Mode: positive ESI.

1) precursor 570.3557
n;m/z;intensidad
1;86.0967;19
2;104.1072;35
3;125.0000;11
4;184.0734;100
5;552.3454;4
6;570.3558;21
Fragments: 184.0734 C5H15NO4P+, 104.1072 C5H14NO+. Lipid: LPC 22:5 (C30H52NO7P, [M+H]+). Observed at 30.8 min.

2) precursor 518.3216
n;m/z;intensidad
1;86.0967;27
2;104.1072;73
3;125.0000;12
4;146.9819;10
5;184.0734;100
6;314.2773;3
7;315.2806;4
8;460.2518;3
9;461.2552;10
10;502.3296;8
Assigned ions: 184.0734 C5H15NO4P+, 104.1072 C5H14NO+, 86.0967 C5H12N+. Composition C26H49NO7P+; not identified further. Likely class: Glycerophospholipids. Observed at 30.8 min.

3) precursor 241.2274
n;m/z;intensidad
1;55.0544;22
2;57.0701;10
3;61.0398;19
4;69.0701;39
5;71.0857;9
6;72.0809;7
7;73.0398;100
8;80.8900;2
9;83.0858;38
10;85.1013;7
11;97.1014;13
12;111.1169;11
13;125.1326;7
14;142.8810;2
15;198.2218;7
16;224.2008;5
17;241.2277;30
Fragments: 111.1169 C8H15+, 97.1014 C7H13+, 83.0858 C6H11+, 73.0398 C2H5N2O+, 69.0701 C5H9+, 55.0544 C4H7+. Ion C14H29N2O+, likely [M+H]+ of C14H28N2O; structure open. Observed at 28.2 min.
Candidates for C14H28N2O [M+H]+, with the chance of each: 4-undecylimidazolidin-2-one, CCCCCCCCCCCC1CNC(=O)N1: 0.08; 5,5-dipentyl-1,3-diazinan-2-one, CCCCCC1(CCCCC)CNC(=O)NC1: 0.07; 4,5,6-tri(propan-2-yl)-1,3-diazepan-2-one, CC(C)C1CNC(=O)NC(C(C)C)C1C(C)C: 0.04; CCCCCC1(CCCCC)CCNC(=O)N1 (in silico): 0.03; something else: 0.78

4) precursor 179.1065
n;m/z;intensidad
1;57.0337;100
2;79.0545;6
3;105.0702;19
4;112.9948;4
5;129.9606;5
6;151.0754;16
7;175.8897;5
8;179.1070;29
Peaks explained: 151.0754 C9H11O2+, 105.0702 C8H9+, 57.0337 C3H5O+. Ion C11H15O2+, likely [M+H]+ of C11H14O2; structure open. Observed at 28.8 min.
Candidates for C11H14O2 [M+H]+, with the chance of each: 1-(4-ethoxyphenyl)propan-1-one, CCOc1ccc(C(=O)CC)cc1: 0.19; 5-phenylvaleric acid, O=C(O)CCCCc1ccccc1: 0.05; something else: 0.76

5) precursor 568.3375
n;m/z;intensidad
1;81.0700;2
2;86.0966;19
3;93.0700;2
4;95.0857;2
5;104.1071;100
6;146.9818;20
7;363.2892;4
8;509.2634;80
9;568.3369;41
Fragments: 509.2634 C25H43NaO7P+, 146.9818 C2H5NaO4P+, 104.1071 C5H14NO+. Ion C28H52NNaO7P+, likely [M+Na]+ of C28H52NO7P; structure open. Likely class: Glycerophospholipids. Observed at 30.9 min.

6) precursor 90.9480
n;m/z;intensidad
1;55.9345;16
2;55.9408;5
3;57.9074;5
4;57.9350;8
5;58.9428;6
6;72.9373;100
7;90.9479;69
No confident match or formula. Observed at 9.7 min.

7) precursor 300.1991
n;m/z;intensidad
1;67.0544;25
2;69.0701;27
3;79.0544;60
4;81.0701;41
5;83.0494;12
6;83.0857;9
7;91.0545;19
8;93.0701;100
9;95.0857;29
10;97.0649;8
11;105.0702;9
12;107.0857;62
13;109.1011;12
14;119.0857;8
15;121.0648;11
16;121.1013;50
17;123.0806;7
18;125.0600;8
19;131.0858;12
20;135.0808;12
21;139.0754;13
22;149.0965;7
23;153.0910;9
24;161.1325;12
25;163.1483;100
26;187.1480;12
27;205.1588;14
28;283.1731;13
Main product ions: 163.1483 C12H19+, 107.0857 C8H11+, 93.0701 C7H9+. Composition C16H30NO2S+; not identified further. Observed at 28.8 min.

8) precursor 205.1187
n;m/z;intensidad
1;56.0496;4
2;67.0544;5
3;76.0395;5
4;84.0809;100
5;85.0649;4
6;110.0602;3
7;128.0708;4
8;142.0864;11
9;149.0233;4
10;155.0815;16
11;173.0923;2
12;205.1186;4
Ion C8H17N2O4+, likely [M+H]+ of C8H16N2O4; structure open. Likely class: Carboxylic acids and derivatives. Observed at 3.0 min.
Candidates for C8H16N2O4 [M+H]+, with the chance of each: 6-amino-2-(methoxycarbonylamino)hexanoic acid, COC(=O)NC(CCCCN)C(=O)O: 0.38; something else: 0.62

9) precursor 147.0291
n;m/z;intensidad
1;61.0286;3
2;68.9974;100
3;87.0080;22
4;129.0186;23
Fragments: 129.0186 C5H5O4+, 87.0080 C3H3O3+, 68.9974 C3HO2+. Composition C5H7O5+; not identified further. Possibly formed in the source. Observed at 2.7 min.

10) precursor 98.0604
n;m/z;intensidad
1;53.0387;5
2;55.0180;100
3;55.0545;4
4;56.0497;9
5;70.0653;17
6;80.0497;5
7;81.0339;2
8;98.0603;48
Fragments: 70.0653 C4H8N+, 55.0180 C3H3O+. Composition C5H8NO+; not identified further. Observed at 3.9 min.

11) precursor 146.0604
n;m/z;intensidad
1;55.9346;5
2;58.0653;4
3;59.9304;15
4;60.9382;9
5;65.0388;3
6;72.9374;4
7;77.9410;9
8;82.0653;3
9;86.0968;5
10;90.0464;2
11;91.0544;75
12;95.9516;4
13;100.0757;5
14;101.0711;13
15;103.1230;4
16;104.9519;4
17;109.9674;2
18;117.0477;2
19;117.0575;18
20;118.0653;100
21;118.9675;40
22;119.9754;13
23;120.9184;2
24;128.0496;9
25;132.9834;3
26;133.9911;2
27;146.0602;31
Fragments: 118.0653 C8H8N+, 91.0544 C7H7+. Composition C9H8NO+; not identified further. Possibly formed in the source. Observed at 8.6 min.

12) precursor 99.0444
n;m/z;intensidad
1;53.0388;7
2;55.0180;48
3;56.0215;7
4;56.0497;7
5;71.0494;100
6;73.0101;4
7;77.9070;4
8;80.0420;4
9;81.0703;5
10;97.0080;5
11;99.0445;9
Fragments: 71.0494 C4H7O+, 55.0180 C3H3O+. Composition C5H7O2+; not identified further. Observed at 3.9 min.
Candidates, with the chance of each: Levulinic acid, CC(=O)CCC(=O)O as [M+H-H2O]+: 0.12; 3-methylcyclobutane-1,2-dione, CC1CC(=O)C1=O as [M+H]+: 0.04; something else: 0.84

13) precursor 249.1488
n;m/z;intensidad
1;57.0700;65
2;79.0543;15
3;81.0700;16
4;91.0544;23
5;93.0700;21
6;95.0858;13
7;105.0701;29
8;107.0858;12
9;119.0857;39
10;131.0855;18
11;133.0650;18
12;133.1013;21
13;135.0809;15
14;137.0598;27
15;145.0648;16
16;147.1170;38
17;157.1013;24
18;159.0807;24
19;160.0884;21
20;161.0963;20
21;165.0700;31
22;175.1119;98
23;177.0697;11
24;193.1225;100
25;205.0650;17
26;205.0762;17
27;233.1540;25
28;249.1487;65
Assigned ions: 193.1225 C12H17O2+, 175.1119 C12H15O+, 165.0700 C13H9+, 147.1170 C11H15+, 119.0857 C9H11+, 57.0700 C4H9+. Composition C15H21O3+; not identified further. Observed at 30.0 min.

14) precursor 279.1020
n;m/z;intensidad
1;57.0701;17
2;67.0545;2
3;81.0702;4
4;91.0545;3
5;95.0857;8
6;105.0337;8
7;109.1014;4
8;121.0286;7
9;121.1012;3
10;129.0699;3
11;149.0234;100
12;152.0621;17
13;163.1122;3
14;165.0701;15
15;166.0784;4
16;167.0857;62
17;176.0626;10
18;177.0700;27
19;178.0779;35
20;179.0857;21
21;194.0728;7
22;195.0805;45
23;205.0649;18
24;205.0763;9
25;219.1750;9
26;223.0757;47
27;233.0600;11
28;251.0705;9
Peaks explained: 223.0757 C15H11O2+, 195.0805 C14H11O+, 179.0857 C14H11+, 177.0700 C14H9+, 167.0857 C13H11+, 149.0234 C8H5O3+. Ion formula probably C18H15O3+. Observed at 29.7 min.

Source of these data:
Organism or sample type: Mus musculus
Mass spectrometer: Orbitrap ID-X
Preparation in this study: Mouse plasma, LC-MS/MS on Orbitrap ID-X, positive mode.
Method: positive mode, Orbitrap ID-X
Material: plasma
Treatment: untreated control
Data set: Snake Metabolomics bothrops Daboia
Accession: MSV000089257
